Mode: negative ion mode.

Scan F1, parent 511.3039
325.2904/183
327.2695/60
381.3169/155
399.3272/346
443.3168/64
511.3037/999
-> Likely formula C28H44O4 ([M-H+HCOONa]-, ion C29H44NaO6-). Another ion of the same compound would help confirm this. (p = 0.91).
Peak assignments: 325.2904 = C24H37-; 327.2695 = C23H35O-; 381.3169 = C27H41O-; 399.3272 = C27H43O2-; 443.3168 = C28H43O4-; 511.3037 = C29H44NaO6- precursor

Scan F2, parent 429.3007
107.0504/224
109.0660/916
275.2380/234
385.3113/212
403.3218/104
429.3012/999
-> The ion is C27H41O4-. (p = 1.00).
Peak assignments: 107.0504 = C7H7O-; 109.0660 = C7H9O-; 275.2380 = C19H31O-; 385.3113 = C26H41O2-; 429.3012 = C27H41O4- precursor

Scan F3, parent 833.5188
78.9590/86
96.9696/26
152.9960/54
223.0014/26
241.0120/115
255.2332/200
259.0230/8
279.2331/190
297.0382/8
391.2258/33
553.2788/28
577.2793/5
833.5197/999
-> Head-group and chain ions give phosphatidylinositol: PI 16:0_18:2, C43H79O13P, [M-H]-. Double-bond positions are not determined.
Peak assignments: 78.9590 = O3P-; 96.9696 = H2O4P-; 152.9960 = C3H6O5P-; 223.0014 = C6H8O7P-; 241.0120 = C6H10O8P-; 255.2332 = C16H31O2-; 259.0230 = C6H12O9P-; 279.2331 = C18H31O2-; 391.2258 = C19H36O6P-; 553.2788 = C25H46O11P-; 833.5197 = C43H78O13P- precursor

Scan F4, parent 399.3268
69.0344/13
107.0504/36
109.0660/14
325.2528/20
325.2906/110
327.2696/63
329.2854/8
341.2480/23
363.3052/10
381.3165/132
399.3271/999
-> The ion is C27H43O2-. (p = 1.00).
Peak assignments: 69.0344 = C4H5O-; 107.0504 = C7H7O-; 109.0660 = C7H9O-; 325.2528 = C23H33O-; 325.2906 = C24H37-; 327.2696 = C23H35O-; 329.2854 = C23H37O-; 341.2480 = C23H33O2-; 363.3052 = C27H39-; 381.3165 = C27H41O-; 399.3271 = C27H43O2- precursor

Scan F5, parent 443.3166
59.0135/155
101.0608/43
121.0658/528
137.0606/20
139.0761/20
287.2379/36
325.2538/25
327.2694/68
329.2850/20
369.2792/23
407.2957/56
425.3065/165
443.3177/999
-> The ion is C28H43O4-. (p = 1.00).
Peak assignments: 59.0135 = C2H3O2-; 101.0608 = C5H9O2-; 121.0658 = C8H9O-; 287.2379 = C20H31O-; 325.2538 = C23H33O-; 327.2694 = C23H35O-; 369.2792 = C25H37O2-; 407.2957 = C28H39O2-; 425.3065 = C28H41O3-; 443.3177 = C28H43O4- precursor

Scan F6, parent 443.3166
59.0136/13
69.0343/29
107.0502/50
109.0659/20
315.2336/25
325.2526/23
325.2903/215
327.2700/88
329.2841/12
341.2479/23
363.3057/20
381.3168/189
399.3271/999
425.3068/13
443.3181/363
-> The ion is C28H43O4-. (p = 1.00).
Peak assignments: 107.0502 = C7H7O-; 325.2903 = C24H37-; 327.2700 = C23H35O-; 381.3168 = C27H41O-; 399.3271 = C27H43O2-; 443.3181 = C28H43O4- precursor

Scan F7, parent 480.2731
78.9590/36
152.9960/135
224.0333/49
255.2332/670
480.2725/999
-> Likely formula C22H44NO8P ([M-H]-, ion C22H43NO8P-). (p = 0.99).
Chance of each structure for C22H44NO8P [M-H]-: 0.10 CCCCCCCCCCCCCCCC(=O)OCC(O)COP(=O)(O)OCCNC=O (in silico); 0.07 CCCCCCCCCCCCCCCC(=O)OCC(COP(=O)(O)OCCN)OC=O (in silico); 0.83 not listed
Peak assignments: 78.9590 = O3P-; 152.9960 = C3H6O5P-; 224.0333 = C6H11NO6P-; 255.2332 = C16H31O2-; 480.2725 = C22H43NO8P- precursor

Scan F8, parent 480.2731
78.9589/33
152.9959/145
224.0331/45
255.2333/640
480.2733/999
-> Likely formula C22H44NO8P ([M-H]-, ion C22H43NO8P-). (p = 0.99).
Chance of each structure for C22H44NO8P [M-H]-: 0.10 CCCCCCCCCCCCCCCC(=O)OCC(O)COP(=O)(O)OCCNC=O (in silico); 0.07 CCCCCCCCCCCCCCCC(=O)OCC(COP(=O)(O)OCCN)OC=O (in silico); 0.83 not listed
Peak assignments: 78.9589 = O3P-; 152.9959 = C3H6O5P-; 224.0331 = C6H11NO6P-; 255.2333 = C16H31O2-; 480.2733 = C22H43NO8P- precursor

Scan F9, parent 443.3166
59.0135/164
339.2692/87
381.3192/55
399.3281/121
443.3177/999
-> Likely formula C28H44O4 ([M-H]-, ion C28H43O4-). (p = 0.98).
Peak assignments: 59.0135 = C2H3O2-; 339.2692 = C24H35O-; 399.3281 = C27H43O2-; 443.3177 = C28H43O4- precursor

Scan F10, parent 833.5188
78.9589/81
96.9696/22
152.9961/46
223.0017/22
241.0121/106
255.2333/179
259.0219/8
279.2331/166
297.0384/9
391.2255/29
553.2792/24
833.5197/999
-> Fragments are those of a phosphatidylinositol. Mass fits PI 16:0_18:2, C43H79O13P, as [M-H]-.
Peak assignments: 78.9589 = O3P-; 96.9696 = H2O4P-; 152.9961 = C3H6O5P-; 223.0017 = C6H8O7P-; 241.0121 = C6H10O8P-; 255.2333 = C16H31O2-; 259.0219 = C6H12O9P-; 279.2331 = C18H31O2-; 297.0384 = C9H14O9P-; 391.2255 = C19H36O6P-; 553.2792 = C25H46O11P-; 833.5197 = C43H78O13P- precursor

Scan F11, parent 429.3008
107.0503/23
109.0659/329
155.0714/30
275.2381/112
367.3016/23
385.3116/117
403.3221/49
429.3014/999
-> The ion is C27H41O4-. (p = 1.00).
Peak assignments: 107.0503 = C7H7O-; 109.0659 = C7H9O-; 155.0714 = C8H11O3-; 275.2381 = C19H31O-; 367.3016 = C26H39O-; 385.3116 = C26H41O2-; 429.3014 = C27H41O4- precursor

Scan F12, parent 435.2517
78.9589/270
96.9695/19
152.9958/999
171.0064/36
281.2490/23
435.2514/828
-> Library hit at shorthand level: LPA 18:1 | C21H41O7P | [M-H]-.
Peak assignments: 78.9589 = O3P-; 96.9695 = H2O4P-; 152.9958 = C3H6O5P-; 171.0064 = C3H8O6P-; 281.2490 = C18H33O2-; 435.2514 = C21H40O7P- precursor

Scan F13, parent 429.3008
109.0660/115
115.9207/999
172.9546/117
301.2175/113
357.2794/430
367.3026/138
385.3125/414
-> No confident match or formula.

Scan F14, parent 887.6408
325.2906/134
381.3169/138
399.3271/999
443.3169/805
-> The ion is C56H87O8-. (p = 0.98).
Peak assignments: 325.2906 = C24H37-; 381.3169 = C27H41O-; 399.3271 = C27H43O2-; 443.3169 = C28H43O4-

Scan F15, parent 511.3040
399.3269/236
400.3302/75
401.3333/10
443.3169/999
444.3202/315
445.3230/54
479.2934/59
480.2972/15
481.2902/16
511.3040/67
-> Likely formula C28H44O4 ([M-H+HCOONa]-, ion C29H44NaO6-). Another ion of the same compound would help confirm this. (p = 0.90).
Peak assignments: 399.3269 = C27H43O2-; 443.3169 = C28H43O4-; 511.3040 = C29H44NaO6- precursor

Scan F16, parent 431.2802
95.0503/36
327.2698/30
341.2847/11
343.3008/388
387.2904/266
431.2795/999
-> The ion is C26H39O5-. (p = 1.00).
Peak assignments: 95.0503 = C6H7O-; 327.2698 = C23H35O-; 343.3008 = C24H39O-; 387.2904 = C25H39O3-; 431.2795 = C26H39O5- precursor

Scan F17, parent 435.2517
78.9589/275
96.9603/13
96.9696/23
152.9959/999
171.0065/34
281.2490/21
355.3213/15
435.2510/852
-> C21H41O7P, seen as [M-H]-: LPA 18:1.
Peak assignments: 78.9589 = O3P-; 96.9696 = H2O4P-; 152.9959 = C3H6O5P-; 171.0065 = C3H8O6P-; 281.2490 = C18H33O2-; 435.2510 = C21H40O7P- precursor

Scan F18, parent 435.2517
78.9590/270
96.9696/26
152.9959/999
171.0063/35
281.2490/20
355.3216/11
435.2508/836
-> Lipid LPA 18:1 (C21H41O7P, [M-H]-), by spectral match. Double-bond position and branching are not determined.
Peak assignments: 78.9590 = O3P-; 96.9696 = H2O4P-; 152.9959 = C3H6O5P-; 171.0063 = C3H8O6P-; 281.2490 = C18H33O2-; 435.2508 = C21H40O7P- precursor
